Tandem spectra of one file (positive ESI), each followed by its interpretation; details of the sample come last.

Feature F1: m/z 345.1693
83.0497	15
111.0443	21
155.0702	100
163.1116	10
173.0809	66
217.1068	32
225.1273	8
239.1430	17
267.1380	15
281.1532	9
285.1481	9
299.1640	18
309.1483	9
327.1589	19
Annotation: The ion is C20H25O5+. RT = 7.3 min.
Peak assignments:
  83.0497 = C5H7O+
  111.0443 = C6H7O2+
  155.0702 = C8H11O3+
  163.1116 = C11H15O+
  173.0809 = C8H13O4+
  217.1068 = C10H17O5+
  225.1273 = C16H17O+
  239.1430 = C17H19O+
  267.1380 = C18H19O2+
  281.1532 = C19H21O2+
  285.1481 = C18H21O3+
  299.1640 = C19H23O3+
  309.1483 = C20H21O3+
  327.1589 = C20H23O4+

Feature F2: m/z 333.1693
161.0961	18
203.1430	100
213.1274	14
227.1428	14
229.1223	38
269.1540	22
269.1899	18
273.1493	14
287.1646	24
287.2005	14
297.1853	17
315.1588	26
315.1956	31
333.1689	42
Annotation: The ion is C19H25O5+. RT = 7.3 min.
Peak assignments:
  161.0961 = C11H13O+
  203.1430 = C14H19O+
  213.1274 = C15H17O+
  227.1428 = C16H19O+
  229.1223 = C15H17O2+
  269.1540 = C18H21O2+
  273.1493 = C17H21O3+
  287.1646 = C18H23O3+
  315.1588 = C19H23O4+
  333.1689 = C19H25O5+ precursor

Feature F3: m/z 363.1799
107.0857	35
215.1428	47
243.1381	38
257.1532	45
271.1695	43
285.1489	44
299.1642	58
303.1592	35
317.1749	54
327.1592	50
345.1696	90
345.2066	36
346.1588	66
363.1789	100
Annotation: C20H27O6+; most likely C20H26O6 as [M+H]+. No structure assigned. RT = 7.3 min.
Chance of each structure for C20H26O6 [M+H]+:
  CC1CC2OC(=O)C3(C)C(=O)CCC(C)(C23)C12CCC1(COC(=O)C1)O2 (15%)
  not listed (85%)
Peak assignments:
  107.0857 = C8H11+
  215.1428 = C15H19O+
  243.1381 = C16H19O2+
  257.1532 = C17H21O2+
  271.1695 = C18H23O2+
  285.1489 = C18H21O3+
  299.1642 = C19H23O3+
  303.1592 = C18H23O4+
  317.1749 = C19H25O4+
  327.1592 = C20H23O4+
  345.1696 = C20H25O5+
  363.1789 = C20H27O6+ precursor

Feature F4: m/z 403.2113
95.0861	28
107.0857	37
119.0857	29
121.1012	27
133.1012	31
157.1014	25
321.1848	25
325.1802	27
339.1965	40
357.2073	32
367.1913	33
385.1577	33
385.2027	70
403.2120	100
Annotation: The ion is C23H31O6+. RT = 7.3 min.
Peak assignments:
  95.0861 = C7H11+
  107.0857 = C8H11+
  119.0857 = C9H11+
  121.1012 = C9H13+
  133.1012 = C10H13+
  157.1014 = C12H13+
  321.1848 = C22H25O2+
  325.1802 = C21H25O3+
  339.1965 = C22H27O3+
  357.2073 = C22H29O4+
  367.1913 = C23H27O4+
  385.2027 = C23H29O5+
  403.2120 = C23H31O6+ precursor

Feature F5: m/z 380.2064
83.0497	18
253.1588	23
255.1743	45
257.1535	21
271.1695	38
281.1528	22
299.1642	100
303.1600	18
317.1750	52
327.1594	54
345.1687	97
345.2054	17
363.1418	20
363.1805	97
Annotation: C20H30NO6+; most likely C20H26O6 as [M+NH4]+. No structure assigned. RT = 7.4 min.
Peak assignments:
  83.0497 = C5H7O+
  253.1588 = C18H21O+
  255.1743 = C18H23O+
  257.1535 = C17H21O2+
  271.1695 = C18H23O2+
  299.1642 = C19H23O3+
  303.1600 = C18H23O4+
  317.1750 = C19H25O4+
  327.1594 = C20H23O4+
  363.1805 = C20H27O6+

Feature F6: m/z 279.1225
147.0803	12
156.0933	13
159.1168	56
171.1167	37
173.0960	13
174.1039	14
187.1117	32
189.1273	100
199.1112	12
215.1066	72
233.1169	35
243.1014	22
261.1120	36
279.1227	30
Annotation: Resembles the [M+H]+ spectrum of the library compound (CC1C(=O)OC2C1CCC1(C)C(=O)C(=O)C(O)C(C)C21, m/z 281.1384); the precursor differs by -H2. Likely C15H18O5, observed as [M+H]+. Probably two fewer hydrogens (one more ring or double bond); the site is not known. The formula is firmer than the structure. RT = 7.4 min.
Peak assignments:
  147.0803 = C10H11O+
  156.0933 = C12H12+•
  159.1168 = C12H15+
  171.1167 = C13H15+
  173.0960 = C12H13O+
  174.1039 = C12H14O+•
  187.1117 = C13H15O+
  189.1273 = C13H17O+
  199.1112 = C14H15O+
  215.1066 = C14H15O2+
  233.1169 = C14H17O3+
  243.1014 = C15H15O3+
  261.1120 = C15H17O4+
  279.1227 = C15H19O5+ precursor

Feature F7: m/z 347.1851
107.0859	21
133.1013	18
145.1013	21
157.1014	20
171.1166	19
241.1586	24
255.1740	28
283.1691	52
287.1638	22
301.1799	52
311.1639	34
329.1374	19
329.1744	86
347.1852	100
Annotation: The ion is C20H27O5+. RT = 7.4 min.
Peak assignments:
  107.0859 = C8H11+
  133.1013 = C10H13+
  145.1013 = C11H13+
  157.1014 = C12H13+
  171.1166 = C13H15+
  241.1586 = C17H21O+
  255.1740 = C18H23O+
  283.1691 = C19H23O2+
  287.1638 = C18H23O3+
  301.1799 = C19H25O3+
  311.1639 = C20H23O3+
  329.1744 = C20H25O4+
  347.1852 = C20H27O5+ precursor

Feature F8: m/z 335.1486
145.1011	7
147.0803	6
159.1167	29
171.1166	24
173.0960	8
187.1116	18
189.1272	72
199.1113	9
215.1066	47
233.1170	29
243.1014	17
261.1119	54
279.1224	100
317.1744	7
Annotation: C18H23O6+; most likely C18H22O6 as [M+H]+. No structure assigned. RT = 7.5 min.
Peak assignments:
  145.1011 = C11H13+
  147.0803 = C10H11O+
  159.1167 = C12H15+
  171.1166 = C13H15+
  173.0960 = C12H13O+
  187.1116 = C13H15O+
  189.1272 = C13H17O+
  199.1113 = C14H15O+
  215.1066 = C14H15O2+
  233.1170 = C14H17O3+
  243.1014 = C15H15O3+
  261.1119 = C15H17O4+
  279.1224 = C15H19O5+

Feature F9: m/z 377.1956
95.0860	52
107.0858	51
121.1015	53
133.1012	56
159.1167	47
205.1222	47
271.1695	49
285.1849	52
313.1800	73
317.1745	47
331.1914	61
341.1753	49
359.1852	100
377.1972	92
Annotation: C21H29O6+; most likely C21H28O6 as [M+H]+. No structure assigned. Class: Prenol lipids. RT = 7.5 min.
Peak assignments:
  95.0860 = C7H11+
  107.0858 = C8H11+
  121.1015 = C9H13+
  133.1012 = C10H13+
  159.1167 = C12H15+
  205.1222 = C13H17O2+
  271.1695 = C18H23O2+
  285.1849 = C19H25O2+
  313.1800 = C20H25O3+
  317.1745 = C19H25O4+
  331.1914 = C20H27O4+
  341.1753 = C21H25O4+
  359.1852 = C21H27O5+
  377.1972 = C21H29O6+ precursor

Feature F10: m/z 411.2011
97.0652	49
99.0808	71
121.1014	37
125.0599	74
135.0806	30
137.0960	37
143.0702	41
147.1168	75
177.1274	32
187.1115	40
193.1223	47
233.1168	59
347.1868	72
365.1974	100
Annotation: Tentative composition C21H31O8+. RT = 7.5 min.
Peak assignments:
  97.0652 = C6H9O+
  99.0808 = C6H11O+
  121.1014 = C9H13+
  125.0599 = C7H9O2+
  135.0806 = C9H11O+
  137.0960 = C9H13O+
  143.0702 = C7H11O3+
  147.1168 = C11H15+
  177.1274 = C12H17O+
  187.1115 = C13H15O+
  193.1223 = C12H17O2+
  233.1168 = C14H17O3+
  347.1868 = C20H27O5+
  365.1974 = C20H29O6+

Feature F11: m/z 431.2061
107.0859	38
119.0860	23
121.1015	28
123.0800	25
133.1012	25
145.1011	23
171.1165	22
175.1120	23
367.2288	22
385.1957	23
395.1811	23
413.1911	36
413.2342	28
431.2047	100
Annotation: The ion is C24H31O7+. RT = 7.5 min.
Peak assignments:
  107.0859 = C8H11+
  119.0860 = C9H11+
  121.1015 = C9H13+
  123.0800 = C8H11O+
  133.1012 = C10H13+
  145.1011 = C11H13+
  171.1165 = C13H15+
  175.1120 = C12H15O+
  431.2047 = C24H31O7+ precursor

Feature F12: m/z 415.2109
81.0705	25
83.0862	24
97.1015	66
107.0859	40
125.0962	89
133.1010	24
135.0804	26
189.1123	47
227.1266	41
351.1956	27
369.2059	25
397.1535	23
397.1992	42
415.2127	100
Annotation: The ion is C24H31O6+. RT = 7.5 min.
Peak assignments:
  81.0705 = C6H9+
  83.0862 = C6H11+
  97.1015 = C7H13+
  107.0859 = C8H11+
  125.0962 = C8H13O+
  133.1010 = C10H13+
  135.0804 = C9H11O+
  189.1123 = C9H17O4+
  351.1956 = C23H27O3+
  369.2059 = C23H29O4+
  415.2127 = C24H31O6+ precursor

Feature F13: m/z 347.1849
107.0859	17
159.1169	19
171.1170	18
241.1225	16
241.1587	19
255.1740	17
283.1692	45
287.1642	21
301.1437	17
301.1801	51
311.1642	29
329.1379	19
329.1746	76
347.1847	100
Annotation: The ion is C20H27O5+. RT = 7.5 min.
Peak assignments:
  107.0859 = C8H11+
  159.1169 = C12H15+
  171.1170 = C13H15+
  241.1225 = C16H17O2+
  241.1587 = C17H21O+
  255.1740 = C18H23O+
  283.1692 = C19H23O2+
  287.1642 = C18H23O3+
  301.1437 = C18H21O4+
  301.1801 = C19H25O3+
  311.1642 = C20H23O3+
  329.1746 = C20H25O4+
  347.1847 = C20H27O5+ precursor

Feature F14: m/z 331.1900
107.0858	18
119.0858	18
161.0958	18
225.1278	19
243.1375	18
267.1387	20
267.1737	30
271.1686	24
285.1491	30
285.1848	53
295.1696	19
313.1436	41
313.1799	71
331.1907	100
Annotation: The ion is C20H27O4+. RT = 7.6 min.
Peak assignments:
  107.0858 = C8H11+
  119.0858 = C9H11+
  161.0958 = C11H13O+
  225.1278 = C16H17O+
  243.1375 = C16H19O2+
  267.1387 = C18H19O2+
  285.1491 = C18H21O3+
  285.1848 = C19H25O2+
  295.1696 = C20H23O2+
  313.1799 = C20H25O3+
  331.1907 = C20H27O4+ precursor

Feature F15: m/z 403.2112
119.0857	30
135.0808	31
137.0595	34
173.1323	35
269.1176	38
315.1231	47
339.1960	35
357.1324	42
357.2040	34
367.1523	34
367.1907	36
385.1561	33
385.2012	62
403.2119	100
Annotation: The ion is C23H31O6+. RT = 7.6 min.
Chance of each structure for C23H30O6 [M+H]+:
  CC12CCC3C(CCC4(O)CC(=O)CCC34C=O)C1(O)CCC2C1=CC(=O)OC1 (19%)
  not listed (81%)
Peak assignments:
  119.0857 = C9H11+
  135.0808 = C9H11O+
  137.0595 = C8H9O2+
  173.1323 = C13H17+
  269.1176 = C17H17O3+
  315.1231 = C18H19O5+
  339.1960 = C22H27O3+
  367.1907 = C23H27O4+
  385.2012 = C23H29O5+
  403.2119 = C23H31O6+ precursor

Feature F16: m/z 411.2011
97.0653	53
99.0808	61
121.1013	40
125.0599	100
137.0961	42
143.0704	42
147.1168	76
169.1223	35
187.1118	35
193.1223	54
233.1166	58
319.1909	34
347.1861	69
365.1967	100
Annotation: Tentative composition C21H31O8+. RT = 7.6 min.
Peak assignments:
  97.0653 = C6H9O+
  99.0808 = C6H11O+
  121.1013 = C9H13+
  125.0599 = C7H9O2+
  137.0961 = C9H13O+
  143.0704 = C7H11O3+
  147.1168 = C11H15+
  169.1223 = C10H17O2+
  187.1118 = C13H15O+
  193.1223 = C12H17O2+
  319.1909 = C19H27O4+
  347.1861 = C20H27O5+
  365.1967 = C20H29O6+

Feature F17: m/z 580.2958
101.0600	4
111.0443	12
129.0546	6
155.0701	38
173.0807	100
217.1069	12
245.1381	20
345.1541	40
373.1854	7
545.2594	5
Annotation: C26H46NO13+; most likely C26H42O13 as [M+NH4]+. No structure assigned. Class: Carboxylic acids and derivatives. RT = 7.6 min.
Peak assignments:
  101.0600 = C5H9O2+
  111.0443 = C6H7O2+
  129.0546 = C6H9O3+
  155.0701 = C8H11O3+
  173.0807 = C8H13O4+
  217.1069 = C10H17O5+
  245.1381 = C12H21O5+
  345.1541 = C16H25O8+
  373.1854 = C18H29O8+
  545.2594 = C26H41O12+

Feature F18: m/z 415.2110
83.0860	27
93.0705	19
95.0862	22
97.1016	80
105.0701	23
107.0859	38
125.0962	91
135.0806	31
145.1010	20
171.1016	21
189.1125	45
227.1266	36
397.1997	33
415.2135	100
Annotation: The ion is C24H31O6+. RT = 7.6 min.
Peak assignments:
  83.0860 = C6H11+
  93.0705 = C7H9+
  95.0862 = C7H11+
  97.1016 = C7H13+
  105.0701 = C8H9+
  107.0859 = C8H11+
  125.0962 = C8H13O+
  135.0806 = C9H11O+
  145.1010 = C11H13+
  171.1016 = C9H15O3+
  189.1125 = C9H17O4+
  415.2135 = C24H31O6+ precursor

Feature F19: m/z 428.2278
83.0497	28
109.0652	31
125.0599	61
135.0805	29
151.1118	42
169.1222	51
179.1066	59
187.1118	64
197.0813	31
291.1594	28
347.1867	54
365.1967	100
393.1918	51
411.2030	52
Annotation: C21H34NO8+; most likely C21H30O8 as [M+NH4]+. No structure assigned. RT = 7.6 min.
Peak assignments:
  83.0497 = C5H7O+
  109.0652 = C7H9O+
  125.0599 = C7H9O2+
  135.0805 = C9H11O+
  151.1118 = C10H15O+
  169.1222 = C10H17O2+
  179.1066 = C11H15O2+
  187.1118 = C13H15O+
  197.0813 = C10H13O4+
  291.1594 = C17H23O4+
  347.1867 = C20H27O5+
  365.1967 = C20H29O6+
  393.1918 = C21H29O7+
  411.2030 = C21H31O8+

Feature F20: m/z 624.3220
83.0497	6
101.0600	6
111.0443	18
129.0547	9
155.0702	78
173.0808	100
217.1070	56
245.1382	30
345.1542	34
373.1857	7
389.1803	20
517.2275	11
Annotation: C28H50NO14+; most likely C28H46O14 as [M+NH4]+. No structure assigned. Class: Carboxylic acids and derivatives. RT = 7.6 min.
Peak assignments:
  83.0497 = C5H7O+
  101.0600 = C5H9O2+
  111.0443 = C6H7O2+
  129.0547 = C6H9O3+
  155.0702 = C8H11O3+
  173.0808 = C8H13O4+
  217.1070 = C10H17O5+
  245.1382 = C12H21O5+
  345.1542 = C16H25O8+
  373.1857 = C18H29O8+
  389.1803 = C18H29O9+

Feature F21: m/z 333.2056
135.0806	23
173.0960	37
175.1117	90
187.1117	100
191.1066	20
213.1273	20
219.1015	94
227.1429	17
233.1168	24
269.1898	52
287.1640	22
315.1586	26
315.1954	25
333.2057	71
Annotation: The ion is C20H29O4+. RT = 7.7 min.
Peak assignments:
  135.0806 = C9H11O+
  173.0960 = C12H13O+
  175.1117 = C12H15O+
  187.1117 = C13H15O+
  191.1066 = C12H15O2+
  213.1273 = C15H17O+
  219.1015 = C13H15O3+
  227.1429 = C16H19O+
  233.1168 = C14H17O3+
  269.1898 = C19H25O+
  287.1640 = C18H23O3+
  315.1954 = C20H27O3+
  333.2057 = C20H29O4+ precursor

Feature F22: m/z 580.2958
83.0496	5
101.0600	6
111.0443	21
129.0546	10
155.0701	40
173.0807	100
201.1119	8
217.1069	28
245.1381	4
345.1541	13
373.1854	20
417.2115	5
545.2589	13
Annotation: C26H46NO13+; most likely C26H42O13 as [M+NH4]+. No structure assigned. Class: Carboxylic acids and derivatives. RT = 7.8 min.
Peak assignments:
  83.0496 = C5H7O+
  101.0600 = C5H9O2+
  111.0443 = C6H7O2+
  129.0546 = C6H9O3+
  155.0701 = C8H11O3+
  173.0807 = C8H13O4+
  201.1119 = C10H17O4+
  217.1069 = C10H17O5+
  245.1381 = C12H21O5+
  345.1541 = C16H25O8+
  373.1854 = C18H29O8+
  417.2115 = C20H33O9+
  545.2589 = C26H41O12+

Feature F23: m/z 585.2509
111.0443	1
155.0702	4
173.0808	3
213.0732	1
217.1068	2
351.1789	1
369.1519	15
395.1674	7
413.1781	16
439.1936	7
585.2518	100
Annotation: C26H42NaO13+; most likely C26H42O13 as [M+Na]+. No structure assigned. RT = 7.8 min.
Peak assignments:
  111.0443 = C6H7O2+
  155.0702 = C8H11O3+
  173.0808 = C8H13O4+
  213.0732 = C8H14NaO5+
  217.1068 = C10H17O5+
  351.1789 = C17H28NaO6+
  369.1519 = C16H26NaO8+
  395.1674 = C18H28NaO8+
  413.1781 = C18H30NaO9+
  439.1936 = C20H32NaO9+
  585.2518 = C26H42NaO13+ precursor

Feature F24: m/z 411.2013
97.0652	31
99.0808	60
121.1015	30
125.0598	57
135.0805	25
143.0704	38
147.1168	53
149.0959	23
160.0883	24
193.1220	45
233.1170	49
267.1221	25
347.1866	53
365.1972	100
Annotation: Tentative composition C21H31O8+. RT = 7.8 min.
Peak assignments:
  97.0652 = C6H9O+
  99.0808 = C6H11O+
  121.1015 = C9H13+
  125.0598 = C7H9O2+
  135.0805 = C9H11O+
  143.0704 = C7H11O3+
  147.1168 = C11H15+
  149.0959 = C10H13O+
  160.0883 = C11H12O+•
  193.1220 = C12H17O2+
  233.1170 = C14H17O3+
  347.1866 = C20H27O5+
  365.1972 = C20H29O6+

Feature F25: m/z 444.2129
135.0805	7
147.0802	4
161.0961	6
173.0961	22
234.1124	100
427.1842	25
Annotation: The ion is C23H30N3O6+. Class: Benzene and substituted derivatives. RT = 7.8 min.
Peak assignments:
  135.0805 = C9H11O+
  147.0802 = C10H11O+
  161.0961 = C11H13O+
  173.0961 = C12H13O+
  234.1124 = C13H16NO3+

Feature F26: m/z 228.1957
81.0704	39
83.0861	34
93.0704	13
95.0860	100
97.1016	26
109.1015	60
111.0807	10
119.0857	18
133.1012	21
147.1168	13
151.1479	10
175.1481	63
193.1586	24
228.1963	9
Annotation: The ion is C13H26NO2+. Class: Fatty Acyls. RT = 7.8 min.
Peak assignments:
  81.0704 = C6H9+
  83.0861 = C6H11+
  93.0704 = C7H9+
  95.0860 = C7H11+
  97.1016 = C7H13+
  109.1015 = C8H13+
  111.0807 = C7H11O+
  119.0857 = C9H11+
  133.1012 = C10H13+
  147.1168 = C11H15+
  151.1479 = C11H19+
  175.1481 = C13H19+
  193.1586 = C13H21O+
  228.1963 = C13H26NO2+ precursor

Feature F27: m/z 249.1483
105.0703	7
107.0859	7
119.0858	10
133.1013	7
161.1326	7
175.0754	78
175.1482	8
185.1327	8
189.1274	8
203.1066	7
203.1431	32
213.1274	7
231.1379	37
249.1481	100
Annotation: C15H21O3+; most likely C15H20O3 as [M+H]+. No structure assigned. RT = 7.8 min.
Peak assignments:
  105.0703 = C8H9+
  107.0859 = C8H11+
  119.0858 = C9H11+
  133.1013 = C10H13+
  161.1326 = C12H17+
  175.0754 = C11H11O2+
  175.1482 = C13H19+
  185.1327 = C14H17+
  189.1274 = C13H17O+
  203.1066 = C13H15O2+
  203.1431 = C14H19O+
  213.1274 = C15H17O+
  231.1379 = C15H19O2+
  249.1481 = C15H21O3+ precursor

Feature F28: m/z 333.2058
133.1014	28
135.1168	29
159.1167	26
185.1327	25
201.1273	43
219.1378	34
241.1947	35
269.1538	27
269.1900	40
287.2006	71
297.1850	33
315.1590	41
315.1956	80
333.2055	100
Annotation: The ion is C20H29O4+. RT = 7.8 min.
Peak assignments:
  133.1014 = C10H13+
  135.1168 = C10H15+
  159.1167 = C12H15+
  185.1327 = C14H17+
  201.1273 = C14H17O+
  219.1378 = C14H19O2+
  241.1947 = C18H25+
  269.1538 = C18H21O2+
  269.1900 = C19H25O+
  287.2006 = C19H27O2+
  297.1850 = C20H25O2+
  315.1956 = C20H27O3+
  333.2055 = C20H29O4+ precursor

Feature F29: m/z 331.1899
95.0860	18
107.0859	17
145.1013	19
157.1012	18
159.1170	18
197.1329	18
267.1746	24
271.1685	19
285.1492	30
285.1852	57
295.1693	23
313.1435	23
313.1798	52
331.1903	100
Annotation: The ion is C20H27O4+. RT = 7.8 min.
Peak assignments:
  95.0860 = C7H11+
  107.0859 = C8H11+
  145.1013 = C11H13+
  157.1012 = C12H13+
  159.1170 = C12H15+
  197.1329 = C15H17+
  267.1746 = C19H23O+
  285.1492 = C18H21O3+
  285.1852 = C19H25O2+
  295.1693 = C20H23O2+
  313.1798 = C20H25O3+
  331.1903 = C20H27O4+ precursor

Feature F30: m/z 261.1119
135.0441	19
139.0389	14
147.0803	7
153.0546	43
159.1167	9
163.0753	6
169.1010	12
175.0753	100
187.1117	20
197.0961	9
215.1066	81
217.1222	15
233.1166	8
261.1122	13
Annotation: The ion is C15H17O4+. RT = 7.8 min.
Peak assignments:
  135.0441 = C8H7O2+
  139.0389 = C7H7O3+
  147.0803 = C10H11O+
  153.0546 = C8H9O3+
  159.1167 = C12H15+
  163.0753 = C10H11O2+
  169.1010 = C13H13+
  175.0753 = C11H11O2+
  187.1117 = C13H15O+
  197.0961 = C14H13O+
  215.1066 = C14H15O2+
  217.1222 = C14H17O2+
  261.1122 = C15H17O4+ precursor

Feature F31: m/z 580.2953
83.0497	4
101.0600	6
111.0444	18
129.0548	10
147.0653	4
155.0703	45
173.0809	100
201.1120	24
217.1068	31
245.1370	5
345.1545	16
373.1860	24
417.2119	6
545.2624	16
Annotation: C26H46NO13+; most likely C26H42O13 as [M+NH4]+. No structure assigned. Class: Carboxylic acids and derivatives. RT = 7.9 min.
Peak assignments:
  83.0497 = C5H7O+
  101.0600 = C5H9O2+
  111.0444 = C6H7O2+
  129.0548 = C6H9O3+
  147.0653 = C6H11O4+
  155.0703 = C8H11O3+
  173.0809 = C8H13O4+
  201.1120 = C10H17O4+
  217.1068 = C10H17O5+
  345.1545 = C16H25O8+
  373.1860 = C18H29O8+
  417.2119 = C20H33O9+

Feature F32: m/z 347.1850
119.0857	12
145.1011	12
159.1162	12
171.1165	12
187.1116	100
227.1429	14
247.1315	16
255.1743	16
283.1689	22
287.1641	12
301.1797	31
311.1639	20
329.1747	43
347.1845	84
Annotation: The ion is C20H27O5+. RT = 7.9 min.
Peak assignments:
  119.0857 = C9H11+
  145.1011 = C11H13+
  159.1162 = C12H15+
  171.1165 = C13H15+
  187.1116 = C13H15O+
  227.1429 = C16H19O+
  255.1743 = C18H23O+
  283.1689 = C19H23O2+
  287.1641 = C18H23O3+
  301.1797 = C19H25O3+
  311.1639 = C20H23O3+
  329.1747 = C20H25O4+
  347.1845 = C20H27O5+ precursor

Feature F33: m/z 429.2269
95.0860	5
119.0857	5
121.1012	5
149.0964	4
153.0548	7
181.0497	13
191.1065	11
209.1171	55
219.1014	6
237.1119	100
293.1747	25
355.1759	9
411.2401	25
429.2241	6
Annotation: Tentative composition C25H33O6+. RT = 7.9 min.
Peak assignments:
  95.0860 = C7H11+
  119.0857 = C9H11+
  121.1012 = C9H13+
  149.0964 = C10H13O+
  153.0548 = C8H9O3+
  181.0497 = C9H9O4+
  191.1065 = C12H15O2+
  209.1171 = C12H17O3+
  219.1014 = C13H15O3+
  237.1119 = C13H17O4+
  293.1747 = C17H25O4+
  429.2241 = C25H33O6+ precursor

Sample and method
Source given for the study: environmental samples
MS platform: Q Exactive
Preparation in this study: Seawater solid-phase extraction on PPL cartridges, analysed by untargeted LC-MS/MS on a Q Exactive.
Extract: PPL solid-phase extraction
Material: coastal sea water DOM
Title: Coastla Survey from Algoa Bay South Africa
